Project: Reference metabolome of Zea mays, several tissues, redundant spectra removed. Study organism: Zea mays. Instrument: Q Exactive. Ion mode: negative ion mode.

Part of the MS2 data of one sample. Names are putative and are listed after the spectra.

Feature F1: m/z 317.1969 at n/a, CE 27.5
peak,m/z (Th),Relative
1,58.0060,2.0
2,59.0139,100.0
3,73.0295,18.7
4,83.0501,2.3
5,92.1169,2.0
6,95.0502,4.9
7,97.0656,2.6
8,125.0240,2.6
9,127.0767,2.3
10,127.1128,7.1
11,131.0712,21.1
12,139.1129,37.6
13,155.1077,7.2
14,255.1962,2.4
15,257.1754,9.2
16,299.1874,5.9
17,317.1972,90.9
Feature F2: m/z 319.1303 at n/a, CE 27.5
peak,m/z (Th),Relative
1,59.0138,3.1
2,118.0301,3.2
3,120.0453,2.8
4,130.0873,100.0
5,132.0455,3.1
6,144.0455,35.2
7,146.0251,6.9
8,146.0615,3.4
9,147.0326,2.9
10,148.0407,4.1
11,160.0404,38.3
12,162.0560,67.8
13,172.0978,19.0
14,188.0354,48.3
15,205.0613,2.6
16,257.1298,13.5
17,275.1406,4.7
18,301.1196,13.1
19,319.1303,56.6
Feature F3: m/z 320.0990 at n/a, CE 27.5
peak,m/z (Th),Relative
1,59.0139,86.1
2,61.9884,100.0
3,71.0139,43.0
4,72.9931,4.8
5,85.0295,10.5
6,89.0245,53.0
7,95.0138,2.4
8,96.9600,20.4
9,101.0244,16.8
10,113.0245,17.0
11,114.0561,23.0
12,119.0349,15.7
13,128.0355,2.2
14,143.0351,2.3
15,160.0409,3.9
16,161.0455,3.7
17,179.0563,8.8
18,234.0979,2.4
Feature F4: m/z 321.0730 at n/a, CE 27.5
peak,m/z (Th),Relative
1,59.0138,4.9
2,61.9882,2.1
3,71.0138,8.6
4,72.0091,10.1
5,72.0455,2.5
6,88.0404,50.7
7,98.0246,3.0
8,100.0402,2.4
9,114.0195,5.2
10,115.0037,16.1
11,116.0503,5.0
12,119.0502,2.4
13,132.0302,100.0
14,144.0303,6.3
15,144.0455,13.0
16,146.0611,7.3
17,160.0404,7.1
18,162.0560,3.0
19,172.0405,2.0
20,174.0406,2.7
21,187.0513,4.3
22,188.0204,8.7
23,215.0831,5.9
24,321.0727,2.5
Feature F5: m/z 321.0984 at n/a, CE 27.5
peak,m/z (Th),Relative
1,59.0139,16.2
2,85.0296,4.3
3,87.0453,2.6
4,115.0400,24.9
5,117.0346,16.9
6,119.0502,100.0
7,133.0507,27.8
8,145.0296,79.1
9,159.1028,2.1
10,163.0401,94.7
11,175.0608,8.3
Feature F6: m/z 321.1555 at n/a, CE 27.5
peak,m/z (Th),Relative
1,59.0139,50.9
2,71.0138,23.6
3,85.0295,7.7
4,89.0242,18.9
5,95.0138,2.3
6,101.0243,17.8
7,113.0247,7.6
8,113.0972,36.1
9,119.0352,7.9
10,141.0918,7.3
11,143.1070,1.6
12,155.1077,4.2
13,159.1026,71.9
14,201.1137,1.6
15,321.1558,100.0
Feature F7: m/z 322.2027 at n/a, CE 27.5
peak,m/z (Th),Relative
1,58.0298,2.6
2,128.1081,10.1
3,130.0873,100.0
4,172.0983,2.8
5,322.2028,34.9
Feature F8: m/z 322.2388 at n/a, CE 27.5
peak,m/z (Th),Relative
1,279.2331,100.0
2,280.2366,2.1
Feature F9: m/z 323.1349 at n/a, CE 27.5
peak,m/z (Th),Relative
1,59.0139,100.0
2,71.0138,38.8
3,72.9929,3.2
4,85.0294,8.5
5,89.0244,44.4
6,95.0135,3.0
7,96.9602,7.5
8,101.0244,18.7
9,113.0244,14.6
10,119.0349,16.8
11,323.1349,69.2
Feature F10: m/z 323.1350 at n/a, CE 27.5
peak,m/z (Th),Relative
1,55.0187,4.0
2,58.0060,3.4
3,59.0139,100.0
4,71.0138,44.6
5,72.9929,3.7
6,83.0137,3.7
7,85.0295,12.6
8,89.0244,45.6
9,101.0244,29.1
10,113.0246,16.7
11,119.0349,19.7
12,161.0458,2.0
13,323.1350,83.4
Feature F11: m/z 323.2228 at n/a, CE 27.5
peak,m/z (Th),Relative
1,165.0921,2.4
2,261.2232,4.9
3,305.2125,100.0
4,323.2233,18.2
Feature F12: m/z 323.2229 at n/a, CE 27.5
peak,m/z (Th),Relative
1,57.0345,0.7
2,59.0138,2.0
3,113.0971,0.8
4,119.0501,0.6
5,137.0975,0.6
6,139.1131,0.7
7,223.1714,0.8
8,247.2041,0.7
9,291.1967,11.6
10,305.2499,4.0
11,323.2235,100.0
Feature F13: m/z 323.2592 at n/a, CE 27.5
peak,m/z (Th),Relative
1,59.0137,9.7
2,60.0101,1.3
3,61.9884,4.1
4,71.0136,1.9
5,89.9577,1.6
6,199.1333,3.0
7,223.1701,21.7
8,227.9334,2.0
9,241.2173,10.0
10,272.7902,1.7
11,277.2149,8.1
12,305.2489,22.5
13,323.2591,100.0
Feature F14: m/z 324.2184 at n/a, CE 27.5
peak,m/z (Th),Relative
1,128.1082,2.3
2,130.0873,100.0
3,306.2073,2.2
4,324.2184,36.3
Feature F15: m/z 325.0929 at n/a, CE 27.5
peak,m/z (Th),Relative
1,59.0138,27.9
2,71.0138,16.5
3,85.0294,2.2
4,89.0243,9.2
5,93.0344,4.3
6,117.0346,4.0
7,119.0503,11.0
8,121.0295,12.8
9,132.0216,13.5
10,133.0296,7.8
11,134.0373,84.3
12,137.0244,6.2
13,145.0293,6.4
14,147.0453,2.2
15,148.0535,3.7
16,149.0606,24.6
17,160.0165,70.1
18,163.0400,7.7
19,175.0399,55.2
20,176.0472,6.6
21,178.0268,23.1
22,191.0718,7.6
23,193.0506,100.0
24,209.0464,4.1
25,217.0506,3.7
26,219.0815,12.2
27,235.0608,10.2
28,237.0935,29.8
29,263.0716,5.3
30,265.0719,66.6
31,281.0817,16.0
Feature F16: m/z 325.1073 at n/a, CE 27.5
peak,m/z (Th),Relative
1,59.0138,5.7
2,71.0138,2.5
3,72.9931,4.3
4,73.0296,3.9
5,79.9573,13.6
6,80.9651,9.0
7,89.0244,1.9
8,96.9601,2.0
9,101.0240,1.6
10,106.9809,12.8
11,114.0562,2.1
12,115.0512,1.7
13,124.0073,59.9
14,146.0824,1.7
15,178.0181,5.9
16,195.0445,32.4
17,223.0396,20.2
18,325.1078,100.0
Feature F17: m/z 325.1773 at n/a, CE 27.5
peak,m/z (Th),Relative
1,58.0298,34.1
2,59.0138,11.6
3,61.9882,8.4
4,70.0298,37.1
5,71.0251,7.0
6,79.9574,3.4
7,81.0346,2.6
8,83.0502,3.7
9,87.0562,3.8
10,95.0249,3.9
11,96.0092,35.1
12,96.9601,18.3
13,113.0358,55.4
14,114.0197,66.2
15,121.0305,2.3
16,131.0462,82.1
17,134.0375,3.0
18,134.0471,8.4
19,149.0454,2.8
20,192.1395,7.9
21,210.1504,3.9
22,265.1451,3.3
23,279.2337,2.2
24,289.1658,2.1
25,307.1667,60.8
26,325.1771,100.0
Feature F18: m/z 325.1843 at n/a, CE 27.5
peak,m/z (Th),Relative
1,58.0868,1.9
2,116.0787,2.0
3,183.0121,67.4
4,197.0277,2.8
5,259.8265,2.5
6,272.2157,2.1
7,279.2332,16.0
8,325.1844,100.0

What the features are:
F1 (317.1969): Likely formula C16H30O6 ([M-H]-, ion C16H29O6-).
Assigned peaks: m/z 59.0139 C2H3O2- | m/z 73.0295 C3H5O2- | m/z 95.0502 C6H7O- | m/z 127.1128 C8H15O- | m/z 131.0712 C6H11O3- | m/z 139.1129 C9H15O- | m/z 155.1077 C9H15O2- | m/z 257.1754 C14H25O4- | m/z 317.1972 C16H29O6- precursor
F2 (319.1303): Likely formula C16H20N2O5 ([M-H]-, ion C16H19N2O5-).
Assigned peaks: m/z 130.0873 C6H12NO2- | m/z 144.0455 C9H6NO- | m/z 148.0407 C8H6NO2- | m/z 160.0404 C9H6NO2- | m/z 162.0560 C9H8NO2- | m/z 172.0978 C8H14NO3- | m/z 188.0354 C10H6NO3- | m/z 257.1298 C15H17N2O2- | m/z 275.1406 C15H19N2O3- | m/z 301.1196 C16H17N2O4- | m/z 319.1303 C16H19N2O5- precursor
F3 (320.0990): Best ion formula, uncertain: C12H18NO9-.
Assigned peaks: m/z 59.0139 C2H3O2- | m/z 71.0139 C3H3O2- | m/z 72.9931 C2HO3- | m/z 85.0295 C4H5O2- | m/z 89.0245 C3H5O3- | m/z 101.0244 C4H5O3- | m/z 113.0245 C5H5O3- | m/z 114.0561 C5H8NO2- | m/z 119.0349 C4H7O4- | m/z 179.0563 C6H11O6-
F4 (321.0730): Likely formula C14H14N2O7 ([M-H]-, ion C14H13N2O7-). Class: Carboxylic acids and derivatives.
Assigned peaks: m/z 59.0138 C2H3O2- | m/z 71.0138 C3H3O2- | m/z 72.0091 C2H2NO2- | m/z 88.0404 C3H6NO2- | m/z 114.0195 C4H4NO3- | m/z 115.0037 C4H3O4- | m/z 116.0503 C8H6N- | m/z 132.0302 C4H6NO4- | m/z 144.0303 C5H6NO4- | m/z 144.0455 C9H6NO- | m/z 146.0611 C9H8NO- | m/z 160.0404 C9H6NO2- | m/z 187.0513 C10H7N2O2- | m/z 188.0204 C6H6NO6- | m/z 215.0831 C12H11N2O2- | m/z 321.0727 C14H13N2O7- precursor
Possible structures for C14H14N2O7 [M-H]- (probability): O=C(O)CC(NC(=O)CC1(O)C(=O)Nc2ccccc21)C(=O)O: 0.45 | not listed: 0.55
F5 (321.0984): Ion formula C16H17O7-; adduct and structure open.
Assigned peaks: m/z 59.0139 C2H3O2- | m/z 85.0296 C4H5O2- | m/z 115.0400 C5H7O3- | m/z 117.0346 C8H5O- | m/z 119.0502 C8H7O- | m/z 133.0507 C5H9O4- | m/z 145.0296 C9H5O2- | m/z 163.0401 C9H7O3- | m/z 175.0608 C7H11O5-
F6 (321.1555): Likely formula C14H26O8 ([M-H]-, ion C14H25O8-). Class: Fatty Acyls.
Assigned peaks: m/z 59.0139 C2H3O2- | m/z 71.0138 C3H3O2- | m/z 85.0295 C4H5O2- | m/z 89.0242 C3H5O3- | m/z 101.0243 C4H5O3- | m/z 113.0247 C5H5O3- | m/z 113.0972 C7H13O- | m/z 119.0352 C4H7O4- | m/z 141.0918 C8H13O2- | m/z 155.1077 C9H15O2- | m/z 159.1026 C8H15O3- | m/z 321.1558 C14H25O8- precursor
Possible structures for C14H26O8 [M-H]- (probability): CCCCCCC(OC1OC(CO)C(O)C(O)C1O)C(=O)O (in silico): 0.16 | not listed: 0.84
F7 (322.2027): Likely formula C18H29NO4 ([M-H]-, ion C18H28NO4-).
Assigned peaks: m/z 128.1081 C7H14NO- | m/z 130.0873 C6H12NO2- | m/z 322.2028 C18H28NO4- precursor
Possible structures for C18H29NO4 [M-H]- (probability): JA-L-Ile, CCC=CCC1C(=O)CCC1CC(=O)NC(C(=O)O)C(C)CC: 0.30 | CCC=CCC1C(=O)CCC1CC(=O)NC(CC(C)C)C(=O)O: 0.13 | not listed: 0.57
F8 (322.2388): Ion formula C19H32NO3-; adduct and structure open.
Assigned peaks: m/z 279.2331 C18H31O2-
F9 (323.1349): Ion formula C13H23O9-; adduct and structure open.
Assigned peaks: m/z 59.0139 C2H3O2- | m/z 71.0138 C3H3O2- | m/z 85.0294 C4H5O2- | m/z 89.0244 C3H5O3- | m/z 101.0244 C4H5O3- | m/z 113.0244 C5H5O3- | m/z 119.0349 C4H7O4- | m/z 323.1349 C13H23O9- precursor
F10 (323.1350): Ion formula C13H23O9-; adduct and structure open.
Assigned peaks: m/z 55.0187 C3H3O- | m/z 59.0139 C2H3O2- | m/z 71.0138 C3H3O2- | m/z 85.0295 C4H5O2- | m/z 89.0244 C3H5O3- | m/z 101.0244 C4H5O3- | m/z 113.0246 C5H5O3- | m/z 119.0349 C4H7O4- | m/z 323.1350 C13H23O9- precursor
F11 (323.2228): Likely formula C19H32O4 ([M-H]-, ion C19H31O4-).
Assigned peaks: m/z 305.2125 C19H29O3- | m/z 323.2233 C19H31O4- precursor
Possible structures for C19H32O4 [M-H]- (probability): CCCCCC=CCC1C(O)CC(=O)C1CCCCCC(=O)O: 0.16 | CCCCCC=CCC1C2CC(OO2)C1CCCCCC(=O)O: 0.13 | 5-butyl-2-(7-carboxyheptyl)cyclohex-3-ene-1-carboxylic acid, CCCCC1C=CC(CCCCCCCC(=O)O)C(C(=O)O)C1: 0.09 | O=C(O)CCCCCCCC1=C(CCCCCCCC(=O)O)C1 (in silico): 0.04 | not listed: 0.58
F12 (323.2229): Likely formula C19H32O4 ([M-H]-, ion C19H31O4-).
Assigned peaks: m/z 57.0345 C3H5O- | m/z 59.0138 C2H3O2- | m/z 113.0971 C7H13O- | m/z 119.0501 C8H7O- | m/z 137.0975 C9H13O- | m/z 139.1131 C9H15O- | m/z 291.1967 C18H27O3- | m/z 323.2235 C19H31O4- precursor
F13 (323.2592): Ion formula C20H35O3-; adduct and structure open. Class: Fatty Acyls.
Assigned peaks: m/z 59.0137 C2H3O2- | m/z 71.0136 C3H3O2- | m/z 199.1333 C11H19O3- | m/z 223.1701 C14H23O2- | m/z 241.2173 C15H29O2- | m/z 305.2489 C20H33O2- | m/z 323.2591 C20H35O3- precursor
F14 (324.2184): Ion formula C18H30NO4-; adduct and structure open.
Assigned peaks: m/z 130.0873 C6H12NO2- | m/z 324.2184 C18H30NO4- precursor
F15 (325.0929): Ion formula C15H17O8-; adduct and structure open.
Assigned peaks: m/z 59.0138 C2H3O2- | m/z 71.0138 C3H3O2- | m/z 89.0243 C3H5O3- | m/z 93.0344 C6H5O- | m/z 117.0346 C8H5O- | m/z 119.0503 C8H7O- | m/z 121.0295 C7H5O2- | m/z 133.0296 C8H5O2- | m/z 134.0373 C8H6O2-• | m/z 137.0244 C7H5O3- | m/z 145.0293 C9H5O2- | m/z 149.0606 C9H9O2- | m/z 163.0400 C9H7O3- | m/z 175.0399 C10H7O3- | m/z 178.0268 C9H6O4-• | m/z 191.0718 C11H11O3- | m/z 193.0506 C10H9O4- | m/z 235.0608 C12H11O5- | m/z 265.0719 C13H13O6-
F16 (325.1073): Ion formula C11H21N2O7S-; adduct and structure open. Class: Carboxylic acids and derivatives.
Assigned peaks: m/z 59.0138 C2H3O2- | m/z 71.0138 C3H3O2- | m/z 72.9931 C2HO3- | m/z 73.0296 C3H5O2- | m/z 80.9651 HO3S- | m/z 106.9809 C2H3O3S- | m/z 124.0073 C2H6NO3S- | m/z 178.0181 C5H8NO4S- | m/z 195.0445 C5H11N2O4S- | m/z 223.0396 C6H11N2O5S- | m/z 325.1078 C11H21N2O7S- precursor
F17 (325.1773): Best ion formula, uncertain: C16H25N2O5-.
Assigned peaks: m/z 58.0298 C2H4NO- | m/z 59.0138 C2H3O2- | m/z 70.0298 C3H4NO- | m/z 71.0251 C2H3N2O- | m/z 83.0502 C5H7O- | m/z 87.0562 C3H7N2O- | m/z 95.0249 C4H3N2O- | m/z 96.0092 C4H2NO2- | m/z 113.0358 C4H5N2O2- | m/z 114.0197 C4H4NO3- | m/z 131.0462 C4H7N2O3- | m/z 192.1395 C12H18NO- | m/z 210.1504 C12H20NO2- | m/z 265.1451 C15H21O4- | m/z 307.1667 C16H23N2O4- | m/z 325.1771 C16H25N2O5- precursor
F18 (325.1843): Likely formula C18H30O3S ([M-H]-, ion C18H29O3S-). Class: Benzene and substituted derivatives.
Assigned peaks: m/z 183.0121 C8H7O3S- | m/z 197.0277 C9H9O3S- | m/z 325.1844 C18H29O3S- precursor
Possible structures for C18H30O3S [M-H]- (probability): 4-dodecan-3-ylbenzenesulfonic acid, CCCCCCCCCC(CC)c1ccc(S(=O)(=O)O)cc1: 0.19 | 4-dodecan-2-ylbenzenesulfonic acid, CCCCCCCCCCC(C)c1ccc(S(=O)(=O)O)cc1: 0.07 | Dodecylbenzenesulfonic acid, CCCCCCCCCCCCc1ccc(S(=O)(=O)O)cc1: 0.06 | not listed: 0.68
